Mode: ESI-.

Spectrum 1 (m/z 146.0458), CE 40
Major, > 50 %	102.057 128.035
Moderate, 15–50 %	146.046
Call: glutamic acid, NC(CCC(=O)O)C(=O)O; C5H9NO4, [M-H]-. No standard was run. RT = 10.7 min.
Annotated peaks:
  146.046 = C5H8NO4- (precursor)
  128.035 = C5H6NO3- (H2O lost)
  102.057 = C4H8NO2- (CO2 lost)
Ranked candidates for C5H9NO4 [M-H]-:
  0.94 glutamic acid, NC(CCC(=O)O)C(=O)O
  0.06 something else

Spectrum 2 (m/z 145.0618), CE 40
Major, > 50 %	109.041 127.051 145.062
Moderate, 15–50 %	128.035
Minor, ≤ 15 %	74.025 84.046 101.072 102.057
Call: Level 2: Glutamine | C5H10N2O3 | [M-H]- | N=C(O)CCC(N)C(=O)O Regioisomers cannot be ruled out by MS2. RT = 10.7 min.
Annotated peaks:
  145.062 = C5H9N2O3- (precursor)
  128.035 = C5H6NO3- (NH3 lost)
  127.051 = C5H7N2O2- (H2O lost)
  109.041 = C5H5N2O- (2 H2O lost)
  101.072 = C4H9N2O- (CO2 lost)
  84.046 = C4H6NO- (CH3NO2 lost)
  74.025 = C2H4NO2- glycinate

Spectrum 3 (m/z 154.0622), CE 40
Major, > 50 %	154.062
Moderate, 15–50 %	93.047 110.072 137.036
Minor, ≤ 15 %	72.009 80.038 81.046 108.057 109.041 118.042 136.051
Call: Level 2: histidine | C6H9N3O2 | [M-H]- | C(=O)(O)C(N)Cc1cnc[nH]1. RT = 11.2 min.
Annotated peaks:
  154.062 = C6H8N3O2- (precursor)
  137.036 = C6H5N2O2- (NH3 lost)
  136.051 = C6H6N3O- (H2O lost)
  110.072 = C5H8N3- (CO2 lost)
  109.041 = C5H5N2O- (CH3NO lost)
  108.057 = C5H6N3- (CH2O2 lost)
  93.047 = C5H5N2- (CH3NO2 lost)
  81.046 = C4H5N2- (C2H3NO2 lost)
  72.009 = C2H2NO2- (C4H6N2 lost)

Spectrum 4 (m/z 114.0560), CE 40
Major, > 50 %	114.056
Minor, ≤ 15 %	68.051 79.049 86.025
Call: Ion formula C5H8NO2-; adduct and structure open. RT = 12.1 min.
Annotated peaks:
  114.056 = C5H8NO2- (precursor)
  86.025 = C3H4NO2- (C2H4 lost)
  68.051 = C4H6N- (CH2O2 lost)

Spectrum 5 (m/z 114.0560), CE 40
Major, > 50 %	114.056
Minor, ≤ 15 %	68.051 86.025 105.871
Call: Ion formula C5H8NO2-; adduct and structure open. RT = 12.3 min.
Annotated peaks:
  114.056 = C5H8NO2- (precursor)
  86.025 = C3H4NO2- (C2H4 lost)
  68.051 = C4H6N- (CH2O2 lost)

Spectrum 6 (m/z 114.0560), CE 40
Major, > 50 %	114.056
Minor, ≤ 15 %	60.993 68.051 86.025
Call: Ion formula C5H8NO2-; adduct and structure open. Class: Carboxylic acids and derivatives. RT = 12.8 min.
Annotated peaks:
  114.056 = C5H8NO2- (precursor)
  86.025 = C3H4NO2- (C2H4 lost)
  68.051 = C4H6N- (CH2O2 lost)

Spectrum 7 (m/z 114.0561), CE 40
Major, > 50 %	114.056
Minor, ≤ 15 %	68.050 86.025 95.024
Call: Ion formula C5H8NO2-; adduct and structure open. RT = 13.3 min.
Annotated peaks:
  114.056 = C5H8NO2- (precursor)
  86.025 = C3H4NO2- (C2H4 lost)
  68.050 = C4H6N- (CH2O2 lost)

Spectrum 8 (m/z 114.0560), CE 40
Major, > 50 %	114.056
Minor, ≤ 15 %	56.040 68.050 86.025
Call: Ion formula C5H8NO2-; adduct and structure open. RT = 14.1 min.
Annotated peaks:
  114.056 = C5H8NO2- (precursor)
  86.025 = C3H4NO2- (C2H4 lost)
  68.050 = C4H6N- (CH2O2 lost)

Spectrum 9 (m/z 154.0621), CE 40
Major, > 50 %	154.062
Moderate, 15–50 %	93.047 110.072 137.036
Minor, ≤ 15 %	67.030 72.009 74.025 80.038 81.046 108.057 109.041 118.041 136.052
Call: [M-H]-, C6H9N3O2, NC(Cc1cnc[nH]1)C(=O)O, histidine [level 2] Stereochemistry is not determined. (Carboxylic acids and derivatives). RT = 14.4 min.
Annotated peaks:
  154.062 = C6H8N3O2- (precursor)
  137.036 = C6H5N2O2- (NH3 lost)
  136.052 = C6H6N3O- (H2O lost)
  118.041 = C6H4N3- (2 H2O lost)
  110.072 = C5H8N3- (CO2 lost)
  109.041 = C5H5N2O- (CH3NO lost)
  108.057 = C5H6N3- (CH2O2 lost)
  93.047 = C5H5N2- (CH3NO2 lost)
  81.046 = C4H5N2- (C2H3NO2 lost)
  80.038 = C4H4N2-•
  72.009 = C2H2NO2- (C4H6N2 lost)
  67.030 = C3H3N2- (C3H5NO2 lost)

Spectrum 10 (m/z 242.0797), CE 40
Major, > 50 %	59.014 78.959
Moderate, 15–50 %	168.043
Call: Ion formula C7H17NO6P-; adduct and structure open. RT = 14.6 min.
Annotated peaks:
  168.043 = C4H11NO4P- (C3H6O2 lost)
  78.959 = O3P-
  59.014 = C2H3O2-

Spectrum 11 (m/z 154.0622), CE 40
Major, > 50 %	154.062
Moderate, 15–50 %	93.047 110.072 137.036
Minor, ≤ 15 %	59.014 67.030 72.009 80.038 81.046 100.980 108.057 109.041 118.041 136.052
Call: [M-H]-, C6H9N3O2, c1(CC(N)C(=O)O)cnc[nH]1, histidine [level 2] Stereochemistry is not determined. RT = 14.9 min.
Annotated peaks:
  154.062 = C6H8N3O2- (precursor)
  137.036 = C6H5N2O2- (NH3 lost)
  136.052 = C6H6N3O- (H2O lost)
  118.041 = C6H4N3- (2 H2O lost)
  110.072 = C5H8N3- (CO2 lost)
  109.041 = C5H5N2O- (CH3NO lost)
  108.057 = C5H6N3- (CH2O2 lost)
  93.047 = C5H5N2- (CH3NO2 lost)
  81.046 = C4H5N2- (C2H3NO2 lost)
  80.038 = C4H4N2-•
  72.009 = C2H2NO2- (C4H6N2 lost)
  67.030 = C3H3N2- (C3H5NO2 lost)

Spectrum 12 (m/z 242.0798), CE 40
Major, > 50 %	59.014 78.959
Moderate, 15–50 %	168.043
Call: Ion formula C7H17NO6P-; adduct and structure open. RT = 15.0 min.
Annotated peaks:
  168.043 = C4H11NO4P- (C3H6O2 lost)
  78.959 = O3P-
  59.014 = C2H3O2-

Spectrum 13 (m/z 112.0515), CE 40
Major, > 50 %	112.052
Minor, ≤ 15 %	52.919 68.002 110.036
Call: Likely formula C4H7N3O ([M-H]-, ion C4H6N3O-). RT = 15.1 min.
Annotated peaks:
  112.052 = C4H6N3O- (precursor)
  68.002 = C2N2O-•

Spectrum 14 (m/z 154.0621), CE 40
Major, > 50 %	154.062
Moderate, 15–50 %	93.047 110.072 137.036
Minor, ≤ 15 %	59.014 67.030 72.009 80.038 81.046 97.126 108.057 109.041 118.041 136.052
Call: Putatively histidine (C6H9N3O2, [M-H]-): NC(Cc1cnc[nH]1)C(=O)O A positional isomer or stereoisomer could give the same spectrum. RT = 15.1 min.
Annotated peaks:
  154.062 = C6H8N3O2- (precursor)
  137.036 = C6H5N2O2- (NH3 lost)
  136.052 = C6H6N3O- (H2O lost)
  118.041 = C6H4N3- (2 H2O lost)
  110.072 = C5H8N3- (CO2 lost)
  109.041 = C5H5N2O- (CH3NO lost)
  108.057 = C5H6N3- (CH2O2 lost)
  93.047 = C5H5N2- (CH3NO2 lost)
  81.046 = C4H5N2- (C2H3NO2 lost)
  72.009 = C2H2NO2- (C4H6N2 lost)
  67.030 = C3H3N2- (C3H5NO2 lost)

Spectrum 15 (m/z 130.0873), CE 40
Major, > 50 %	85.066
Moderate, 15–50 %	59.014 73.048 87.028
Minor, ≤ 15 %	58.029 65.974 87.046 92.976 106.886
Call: Ion formula C6H12NO2-; adduct and structure open. RT = 15.1 min.
Annotated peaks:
  87.046 = C4H7O2- (C2H5N lost)
  85.066 = C5H9O- (CH3NO lost)
  59.014 = C2H3O2- (C4H9N lost)
  58.029 = C2H4NO- (C4H8O lost)

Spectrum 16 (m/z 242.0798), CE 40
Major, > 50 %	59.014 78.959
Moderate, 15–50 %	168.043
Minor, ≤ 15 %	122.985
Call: Ion formula C7H17NO6P-; adduct and structure open. RT = 15.2 min.
Annotated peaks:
  168.043 = C4H11NO4P- (C3H6O2 lost)
  78.959 = O3P-
  59.014 = C2H3O2-

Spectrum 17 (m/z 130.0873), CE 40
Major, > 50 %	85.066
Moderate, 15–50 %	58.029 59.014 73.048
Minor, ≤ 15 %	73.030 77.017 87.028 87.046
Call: Ion formula C6H12NO2-; adduct and structure open. RT = 15.4 min.
Annotated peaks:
  87.046 = C4H7O2- (C2H5N lost)
  85.066 = C5H9O- (CH3NO lost)
  73.030 = C3H5O2- (C3H7N lost)
  59.014 = C2H3O2- (C4H9N lost)
  58.029 = C2H4NO- (C4H8O lost)

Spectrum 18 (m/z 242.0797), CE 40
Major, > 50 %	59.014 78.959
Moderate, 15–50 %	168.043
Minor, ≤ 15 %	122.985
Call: Ion formula C7H17NO6P-; adduct and structure open. RT = 15.4 min.
Annotated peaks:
  168.043 = C4H11NO4P- (C3H6O2 lost)
  78.959 = O3P-
  59.014 = C2H3O2-

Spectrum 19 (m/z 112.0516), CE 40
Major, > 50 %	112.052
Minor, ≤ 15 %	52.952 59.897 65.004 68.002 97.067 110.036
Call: Likely formula C4H7N3O ([M-H]-, ion C4H6N3O-). RT = 15.7 min.
Annotated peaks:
  112.052 = C4H6N3O- (precursor)
  68.002 = C2N2O-•

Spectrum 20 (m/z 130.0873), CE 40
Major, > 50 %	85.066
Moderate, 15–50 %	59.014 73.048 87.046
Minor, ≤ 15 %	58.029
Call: Ion formula C6H12NO2-; adduct and structure open. RT = 15.8 min.
Annotated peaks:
  87.046 = C4H7O2- (C2H5N lost)
  85.066 = C5H9O- (CH3NO lost)
  59.014 = C2H3O2- (C4H9N lost)

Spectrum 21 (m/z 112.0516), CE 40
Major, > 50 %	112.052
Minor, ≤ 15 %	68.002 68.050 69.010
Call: Likely formula C4H7N3O ([M-H]-, ion C4H6N3O-). RT = 15.9 min.
Annotated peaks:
  112.052 = C4H6N3O- (precursor)
  69.010 = C2HN2O- (C2H5N lost)
  68.002 = C2N2O-•
Ranked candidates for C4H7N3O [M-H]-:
  0.26 3-cyano-1,1-dimethylurea, CN(C)C(=O)NC#N
  0.74 something else

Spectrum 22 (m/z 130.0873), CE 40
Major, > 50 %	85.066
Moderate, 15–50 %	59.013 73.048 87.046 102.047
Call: Ion formula C6H12NO2-; adduct and structure open. RT = 16.0 min.
Annotated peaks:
  87.046 = C4H7O2- (C2H5N lost)
  85.066 = C5H9O- (CH3NO lost)
  59.013 = C2H3O2- (C4H9N lost)

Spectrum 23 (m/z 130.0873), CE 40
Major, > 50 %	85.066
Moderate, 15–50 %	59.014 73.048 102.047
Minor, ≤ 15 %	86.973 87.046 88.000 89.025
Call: Ion formula C6H12NO2-; adduct and structure open. RT = 16.3 min.
Annotated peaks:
  87.046 = C4H7O2- (C2H5N lost)
  85.066 = C5H9O- (CH3NO lost)
  59.014 = C2H3O2- (C4H9N lost)

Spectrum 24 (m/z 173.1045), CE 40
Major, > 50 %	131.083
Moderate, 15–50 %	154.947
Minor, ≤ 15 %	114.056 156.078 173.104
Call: Arginine, NC(N)=NCCCC(N)C(=O)O; C6H14N4O2, [M-H]-. No standard was run. Class: Carboxylic acids and derivatives. RT = 16.5 min.
Annotated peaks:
  173.104 = C6H13N4O2- (precursor)
  131.083 = C5H11N2O2- (CH2N2 lost)
Ranked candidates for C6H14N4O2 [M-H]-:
  0.91 Arginine, NC(N)=NCCCC(N)C(=O)O
  0.09 something else

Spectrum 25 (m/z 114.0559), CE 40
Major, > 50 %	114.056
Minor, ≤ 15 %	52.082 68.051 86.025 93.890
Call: Ion formula C5H8NO2-; adduct and structure open. RT = 16.6 min.
Annotated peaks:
  114.056 = C5H8NO2- (precursor)
  86.025 = C3H4NO2- (C2H4 lost)
  68.051 = C4H6N- (CH2O2 lost)

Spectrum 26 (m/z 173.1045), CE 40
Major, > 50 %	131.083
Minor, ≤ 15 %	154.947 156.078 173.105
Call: Arginine, NC(N)=NCCCC(N)C(=O)O; C6H14N4O2, [M-H]-. No standard was run. Class: Carboxylic acids and derivatives. RT = 16.7 min.
Annotated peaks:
  173.105 = C6H13N4O2- (precursor)
  131.083 = C5H11N2O2- (CH2N2 lost)
Ranked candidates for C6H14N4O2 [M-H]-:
  0.92 Arginine, NC(N)=NCCCC(N)C(=O)O
  0.08 something else

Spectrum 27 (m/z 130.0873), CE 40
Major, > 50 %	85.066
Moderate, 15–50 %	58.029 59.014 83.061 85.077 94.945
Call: Ion formula C6H12NO2-; adduct and structure open. RT = 16.8 min.
Annotated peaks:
  85.066 = C5H9O- (CH3NO lost)
  59.014 = C2H3O2- (C4H9N lost)
  58.029 = C2H4NO- (C4H8O lost)

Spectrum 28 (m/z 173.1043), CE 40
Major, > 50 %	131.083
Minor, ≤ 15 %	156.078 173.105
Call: Arginine, NC(N)=NCCCC(N)C(=O)O; C6H14N4O2, [M-H]-. No standard was run. Class: Carboxylic acids and derivatives. RT = 16.9 min.
Annotated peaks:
  173.105 = C6H13N4O2- (precursor)
  131.083 = C5H11N2O2- (CH2N2 lost)
Ranked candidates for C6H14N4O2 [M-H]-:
  0.92 Arginine, NC(N)=NCCCC(N)C(=O)O
  0.08 something else

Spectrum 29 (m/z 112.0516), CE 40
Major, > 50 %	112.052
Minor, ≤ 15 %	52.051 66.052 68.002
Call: Likely formula C4H7N3O ([M-H]-, ion C4H6N3O-). RT = 16.9 min.
Annotated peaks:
  112.052 = C4H6N3O- (precursor)
  68.002 = C2N2O-•

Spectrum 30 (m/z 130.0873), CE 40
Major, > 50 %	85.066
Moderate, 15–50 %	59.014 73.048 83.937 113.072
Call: Ion formula C6H12NO2-; adduct and structure open. RT = 17.2 min.
Annotated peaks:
  85.066 = C5H9O- (CH3NO lost)
  59.014 = C2H3O2- (C4H9N lost)

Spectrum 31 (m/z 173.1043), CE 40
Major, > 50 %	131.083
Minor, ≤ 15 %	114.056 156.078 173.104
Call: Arginine, NC(N)=NCCCC(N)C(=O)O; C6H14N4O2, [M-H]-. No standard was run. Class: Carboxylic acids and derivatives. RT = 17.2 min.
Annotated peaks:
  173.104 = C6H13N4O2- (precursor)
  131.083 = C5H11N2O2- (CH2N2 lost)
Ranked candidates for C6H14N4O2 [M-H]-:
  0.92 Arginine, NC(N)=NCCCC(N)C(=O)O
  0.08 something else

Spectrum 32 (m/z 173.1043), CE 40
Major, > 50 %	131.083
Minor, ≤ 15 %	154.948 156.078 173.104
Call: Arginine, NC(N)=NCCCC(N)C(=O)O; C6H14N4O2, [M-H]-. No standard was run. Class: Carboxylic acids and derivatives. RT = 17.4 min.
Annotated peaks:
  173.104 = C6H13N4O2- (precursor)
  131.083 = C5H11N2O2- (CH2N2 lost)
Ranked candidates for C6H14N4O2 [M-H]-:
  0.92 Arginine, NC(N)=NCCCC(N)C(=O)O
  0.08 something else

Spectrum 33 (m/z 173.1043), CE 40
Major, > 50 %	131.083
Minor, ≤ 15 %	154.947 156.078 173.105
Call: Arginine, NC(N)=NCCCC(N)C(=O)O; C6H14N4O2, [M-H]-. No standard was run. Class: Carboxylic acids and derivatives. RT = 17.6 min.
Annotated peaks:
  173.105 = C6H13N4O2- (precursor)
  131.083 = C5H11N2O2- (CH2N2 lost)
Ranked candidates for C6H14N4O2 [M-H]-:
  0.92 Arginine, NC(N)=NCCCC(N)C(=O)O
  0.08 something else

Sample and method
Source: Mus musculus
MS platform: Thermo Q Exactive Orbitrap
This injection: genotype: wild type; extract: 80% methanol; strain: Rx-GFP knock-in EB5 embryonic stem cell line; treatment: none (no isotopic labeling); material: embryonic stem cell derived eye organoids; chromatography: HILIC; XBridge BEH Amide (100 x 3.0mm, 3.5um)
Study: Natural abundance of isotopic metabolite detection in mouse eye orgnaoids.
